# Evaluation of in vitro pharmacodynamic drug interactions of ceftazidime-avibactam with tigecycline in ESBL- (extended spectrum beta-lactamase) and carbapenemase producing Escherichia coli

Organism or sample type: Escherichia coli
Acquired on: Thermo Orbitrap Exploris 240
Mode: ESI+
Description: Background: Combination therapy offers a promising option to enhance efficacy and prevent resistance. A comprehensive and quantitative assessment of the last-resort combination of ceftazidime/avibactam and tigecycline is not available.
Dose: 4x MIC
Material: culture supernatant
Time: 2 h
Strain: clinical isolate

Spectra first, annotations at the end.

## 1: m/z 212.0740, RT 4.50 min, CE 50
++++ above 50% of base peak: 212.074 [C10H14NO2S+ (precursor)]
+++ 20-50%: 167.076 [C9H13NS+•]
++ 5-20%: 58.065 [C3H8N+ (loss of C7H6O2S)] 70.065 [C4H8N+ (loss of C6H6O2S)] 126.037 [C6H8NS+ (loss of C4H6O2)] 166.068 [C9H12NS+ (loss of CH2O2)]
+ below 5%: 71.068 82.065 [C5H8N+ (loss of C5H6O2S)] 168.084 [C9H14NS+ (loss of CO2)] 170.027 [C7H8NO2S+ (loss of C3H6)] 197.050 [C9H11NO2S+•]
## 2: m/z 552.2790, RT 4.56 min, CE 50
++++ above 50% of base peak: 508.251 [C22H39KN5O6+ (loss of C2H4O)] 552.280 [C24H43KN5O7+ (precursor)]
+++ 20-50%: 70.065 [C4H8N+] 89.113 368.396 453.212 470.685
## 3: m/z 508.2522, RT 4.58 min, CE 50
++++ above 50% of base peak: 409.187 508.250 [C22H39KN5O6+ (precursor)]
+++ 20-50%: 70.065 [C4H8N+] 203.802 437.487
## 4: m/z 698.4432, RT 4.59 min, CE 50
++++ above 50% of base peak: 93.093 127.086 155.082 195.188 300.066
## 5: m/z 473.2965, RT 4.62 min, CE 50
++++ above 50% of base peak: 86.096 [C5H12N+]
++ 5-20%: 69.070 [C5H9+] 72.081 [C4H10N+] 84.044 [C4H6NO+] 102.055 [C4H8NO2+] 215.139 [C10H19N2O3+] 243.134 [C11H19N2O4+]
+ below 5%: 84.081 118.086 197.129 231.170 [C11H23N2O3+]
## 6: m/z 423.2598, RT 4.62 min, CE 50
++++ above 50% of base peak: 70.065 [C4H8N+]
+++ 20-50%: 213.123 [C10H17N2O3+]
++ 5-20%: 116.071 [C5H10NO2+] 183.150 [C10H19N2O+]
## 7: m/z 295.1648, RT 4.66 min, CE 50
++++ above 50% of base peak: 136.076 [C8H10NO+ (loss of C7H13NO3)]
+++ 20-50%: 91.054 [C7H7+]
++ 5-20%: 86.096 [C5H12N+] 119.049 [C8H7O+ (loss of C7H16N2O3)]
+ below 5%: 121.064
## 8: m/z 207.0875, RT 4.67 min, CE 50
++++ above 50% of base peak: 82.052 179.093 [C8H11N4O+ (loss of CO)]
+++ 20-50%: 81.045 [C4H5N2+ (loss of C5H6N2O2)] 99.055 [C4H7N2O+ (loss of C5H4N2O)] 134.071 [C7H8N3+ (loss of C2H3NO2)] 207.088 [C9H11N4O2+ (precursor)]
++ 5-20%: 70.079 76.965 83.060 [C4H7N2+ (loss of C5H4N2O2)] 108.056 [C5H6N3+ (loss of C4H5NO2)] 110.072 [C5H8N3+ (loss of C4H3NO2)] 111.055 [C5H7N2O+ (loss of C4H4N2O)] 162.067 [C8H8N3O+ (loss of CH3NO)]
## 9: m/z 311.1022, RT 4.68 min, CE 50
++++ above 50% of base peak: 311.102 [C17H15N2O4+ (precursor)]
++ 5-20%: 130.065 [C9H8N+ (loss of C8H7NO4)] 211.086 [C13H11N2O+ (loss of C4H4O3)] 237.103 [C15H13N2O+ (loss of C2H2O3)] 239.118 [C15H15N2O+ (loss of C2O3)] 249.103 [C16H13N2O+ (loss of CH2O3)] 265.097 [C16H13N2O2+ (loss of CH2O2)] 293.092 [C17H13N2O3+ (loss of H2O)]
+ below 5%: 110.060 [C6H8NO+] 118.065 [C8H8N+ (loss of C9H7NO4)] 122.060 [C7H8NO+ (loss of C10H7NO3)] 146.059 [C9H8NO+ (loss of C8H7NO3)] 147.068 [C9H9NO+•] 174.055 [C10H8NO2+ (loss of C7H7NO2)] 194.096 [C14H12N+ (loss of C3H3NO4)] 196.075 [C13H10NO+ (loss of C4H5NO3)] 206.084 [C14H10N2+•] 219.092 [C15H11N2+ (loss of C2H4O4)] 220.099 [C15H12N2+•] 221.082 [C15H11NO+•] 221.107 [C15H13N2+ (loss of C2H2O4)] 222.092 [C15H12NO+ (loss of C2H3NO3)] 224.095 238.109 [C15H14N2O+•] 239.082 [C14H11N2O2+ (loss of C3H4O2)] 241.098 [C14H13N2O2+ (loss of C3H2O2)] 250.073 [C15H10N2O2+•] 267.111
## 10: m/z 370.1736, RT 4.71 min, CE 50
++++ above 50% of base peak: 70.065 [C4H8N+] 87.068 205.933 245.725
## 11: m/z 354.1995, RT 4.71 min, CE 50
++++ above 50% of base peak: 211.105 [C8H16N2NaO3+ (loss of C7H13NO2)] 255.131 [C10H20N2NaO4+ (loss of C5H9NO)] 310.174 [C13H25N3NaO4+ (loss of C2H4O)] 354.201 [C15H29N3NaO5+ (precursor)]
+++ 20-50%: 84.044 [C4H6NO+] 140.068 [C5H11NNaO2+] 142.047 [C4H9NNaO3+]
++ 5-20%: 70.065 [C4H8N+] 86.096 [C5H12N+] 96.042 [C3H7NNaO+] 98.021 [C2H5NNaO2+] 98.097 [C6H12N+] 128.033 138.091 [C8H12NO+] 209.126 [C9H18N2NaO2+ (loss of C6H11NO3)] 241.116 [C9H18N2NaO4+ (loss of C6H11NO)] 253.152 [C11H22N2NaO3+ (loss of C4H7NO2)] 294.181 [C15H24N3O3+ (loss of H5NaO2)] 295.165 [C15H23N2O4+ (loss of H6NNaO)]
+ below 5%: 69.070 [C5H9+] 119.996 154.085 [C6H13NNaO2+]
## 12: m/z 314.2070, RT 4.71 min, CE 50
++++ above 50% of base peak: 70.065 [C4H8N+] 72.081 [C4H10N+]
+++ 20-50%: 86.096 [C5H12N+] 116.070 [C5H10NO2+ (loss of C10H18N2O2)]
++ 5-20%: 55.054 [C4H7+] 69.070 [C5H9+] 84.081 [C5H10N+] 96.081 [C6H10N+] 98.096 [C6H12N+] 112.112 [C7H14N+] 169.134 [C9H17N2O+ (loss of C6H11NO3)] 171.149 [C9H19N2O+ (loss of C6H9NO3)] 187.144 [C9H19N2O2+ (loss of C6H9NO2)]
+ below 5%: 56.049 [C3H6N+] 84.044 [C4H6NO+] 87.025 91.881 129.061
## 13: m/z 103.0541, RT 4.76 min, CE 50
++++ above 50% of base peak: 103.054 [C8H7+ (precursor)]
+++ 20-50%: 77.038 [C6H5+ (loss of C2H2)]
++ 5-20%: 95.049
+ below 5%: 51.023
## 14: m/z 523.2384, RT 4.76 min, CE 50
++++ above 50% of base peak: 120.081 [C8H10N+]
+++ 20-50%: 70.065 [C4H8N+] 86.096 [C5H12N+] 110.137 129.066 [C5H9N2O2+] 197.129 [C10H17N2O2+]
++ 5-20%: 129.840
## 15: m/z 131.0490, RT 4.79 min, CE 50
++++ above 50% of base peak: 103.054 [C8H7+ (loss of CO)]
++ 5-20%: 77.038 [C6H5+ (loss of C3H2O)] 86.096
+ below 5%: 95.049 105.045 131.049 [C9H7O+ (precursor)]
## 16: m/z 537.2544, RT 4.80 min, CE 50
++++ above 50% of base peak: 120.081 [C8H10N+]
+++ 20-50%: 84.045 [C4H6NO+] 86.096 [C5H12N+] 132.102 [C6H14NO2+] 166.086 [C9H12NO2+]
++ 5-20%: 70.065 [C4H8N+] 103.054 [C8H7+] 282.279
## 17: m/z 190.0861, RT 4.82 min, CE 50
++++ above 50% of base peak: 144.081 [C10H10N+ (loss of CH2O2)] 190.087 [C11H12NO2+ (precursor)]
++ 5-20%: 82.025 100.085 141.929
## 18: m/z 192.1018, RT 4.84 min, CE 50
++++ above 50% of base peak: 146.096 [C10H12N+ (loss of CH2O2)]
+++ 20-50%: 105.070 [C8H9+ (loss of C3H5NO2)] 120.081 [C8H10N+ (loss of C3H4O2)] 192.102 [C11H14NO2+ (precursor)]
++ 5-20%: 79.054 [C6H7+ (loss of C5H7NO2)] 91.054 [C7H7+ (loss of C4H7NO2)] 103.054 [C8H7+ (loss of C3H7NO2)] 118.065 [C8H8N+ (loss of C3H6O2)] 129.070 [C10H9+ (loss of CH5NO2)]
## 19: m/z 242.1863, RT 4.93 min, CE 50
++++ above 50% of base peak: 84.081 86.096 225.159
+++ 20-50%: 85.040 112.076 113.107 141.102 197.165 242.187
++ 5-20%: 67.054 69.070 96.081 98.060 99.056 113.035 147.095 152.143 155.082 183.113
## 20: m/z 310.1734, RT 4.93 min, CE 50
++++ above 50% of base peak: 197.089 [C7H14N2NaO3+ (loss of C6H11NO)] 211.105 [C8H16N2NaO3+ (loss of C5H9NO)] 310.173 [C13H25N3NaO4+ (precursor)]
+++ 20-50%: 70.065 [C4H8N+]
++ 5-20%: 141.915
## 21: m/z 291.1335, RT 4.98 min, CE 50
++++ above 50% of base peak: 70.065 [C4H8N+]
++ 5-20%: 98.096 [C6H12N+ (loss of C9H7NO4)]
+ below 5%: 148.076 [C9H10NO+ (loss of C6H9NO3)]
## 22: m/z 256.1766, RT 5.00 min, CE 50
++++ above 50% of base peak: 197.128 [C10H17N2O2+ (loss of CH5N3)]
+++ 20-50%: 98.060 [C5H8NO+ (loss of C6H14N4O)] 169.133 [C9H17N2O+ (loss of C2H5N3O)] 256.177 [C11H22N5O2+ (precursor)]
++ 5-20%: 60.056 70.065 [C4H8N+ (loss of C7H14N4O2)] 71.049 [C4H7O+ (loss of C7H15N5O)] 72.081 [C4H10N+ (loss of C7H12N4O2)] 99.092 [C5H11N2+ (loss of C6H11N3O2)] 124.112 [C8H14N+ (loss of C3H8N4O2)] 127.086 [C6H11N2O+ (loss of C5H11N3O)] 152.107 [C9H14NO+ (loss of C2H8N4O)] 239.151 [C11H19N4O2+ (loss of NH3)]
+ below 5%: 55.054 82.065 85.040 168.149 196.144

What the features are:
1 (212.0740): C10H14NO2S+ fits the precursor and fragments; [M+H]+ of C10H13NO2S. Structure not assigned.
2 (552.2790): Likely formula C24H43N5O7 ([M+K]+, ion C24H43KN5O7+). Class: Polypeptides. This ion alone may not settle the call.
3 (508.2522): Likely formula C22H39N5O6 ([M+K]+, ion C22H39KN5O6+). Class: Polypeptides. This ion alone may not settle the call.
4 (698.4432): Unassigned.
5 (473.2965): The ion is C22H41N4O7+.
6 (423.2598): Likely formula C21H34N4O5 ([M+H]+, ion C21H35N4O5+). Class: Polypeptides.
Chance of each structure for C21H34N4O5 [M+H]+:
  CC(C)CC(NC(=O)C1CCCN1)C(=O)N1CCCC1C(=O)N1CCCC1C(=O)O (in silico) 0.07
  CCC(C)C(NC(=O)C1CCCN1)C(=O)N1CCCC1C(=O)N1CCCC1C(=O)O (in silico) 0.06
  something else 0.87
7 (295.1648): The ion is C15H23N2O4+.
8 (207.0875): The ion is C9H11N4O2+.
9 (311.1022): The ion is C17H15N2O4+.
10 (370.1736): Likely formula C15H29N3O5 ([M+K]+, ion C15H29KN3O5+). This ion alone may not settle the call.
11 (354.1995): Likely formula C15H29N3O5 ([M+Na]+, ion C15H29N3NaO5+).
12 (314.2070): Likely formula C15H27N3O4 ([M+H]+, ion C15H28N3O4+).
Chance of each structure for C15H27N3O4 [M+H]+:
  Val-Val-Pro, CC(C)C(N)C(=O)NC(C(=O)N1CCCC1C(=O)O)C(C)C 0.45
  something else 0.55
13 (103.0541): The ion is C8H7+.
14 (523.2384): The ion is C24H35N4O9+.
15 (131.0490): The ion is C9H7O+.
16 (537.2544): The ion is C25H37N4O9+.
17 (190.0861): Likely formula C11H11NO2 ([M+H]+, ion C11H12NO2+).
18 (192.1018): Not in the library, but it fragments like 2-Hydroxy-N-phenylpropanamide (CC(O)C(=O)Nc1ccccc1) offset by +26.0157 = +C2H2. 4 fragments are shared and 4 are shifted. Formula C11H13NO2, [M+H]+. Probably C2H2 more (two carbons and a double bond); the site is not known.
19 (242.1863): Unassigned.
20 (310.1734): Likely formula C13H25N3O4 ([M+Na]+, ion C13H25N3NaO4+).
21 (291.1335): Likely formula C15H18N2O4 ([M+H]+, ion C15H19N2O4+).
22 (256.1766): The ion is C11H22N5O2+.
